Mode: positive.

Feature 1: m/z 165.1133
59.0605(11%) = C2H7N2+,66.0335(7%) = C4H4N+ loss of C4H9N3,67.0541(8%) = C5H7+ loss of C3H6N4,83.0602(94%) = C4H7N2+ loss of C4H6N2,84.0227(5%),91.0539(7%),93.0696(9%),107.0604(6%) = C6H7N2+ loss of C2H6N2,
109.1016(6%),118.0797(6%),119.0858(7%),121.1006(5%),124.0868(34%) = C6H10N3+ loss of C2H3N,137.1074(7%),147.0802(7%),148.0866(46%) = C8H10N3+ loss of NH3,
165.1139(100%) = C8H13N4+ (precursor)
Best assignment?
The ion is C8H13N4+. Retention 390 s. CE 40.

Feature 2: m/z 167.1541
70.0649(1%) = C4H8N+ loss of C6H11N,93.0696(1%) = C7H9+ loss of C3H10N2,98.0963(1%) = C6H12N+ loss of C4H7N,107.0856(1%) = C8H11+ loss of C2H8N2,111.0915(1%) = C6H11N2+ loss of C4H8,122.0962(1%) = C8H12N+ loss of C2H7N,123.0913(1%) = C7H11N2+ loss of C3H8,124.0871(1%),
125.0901(1%),126.1276(2%) = C8H16N+ loss of C2H3N,138.1151(1%),139.1228(6%) = C8H15N2+ loss of C2H4,167.1541(100%) = C10H19N2+ (precursor)
Annotation?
The ion is C10H19N2+. Retention 390 s. CE 40.

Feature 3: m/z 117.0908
59.0491(100%) = C3H7O+ loss of C3H6O,75.9353(22%)
Identity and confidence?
The ion is C6H13O2+. Retention 391 s. CE 40.

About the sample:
Acquired on: Thermo Q Exactive HF-X Orbitrap
Method: data-dependent MS/MS, positive mode
Run type: pooled QC
Sample: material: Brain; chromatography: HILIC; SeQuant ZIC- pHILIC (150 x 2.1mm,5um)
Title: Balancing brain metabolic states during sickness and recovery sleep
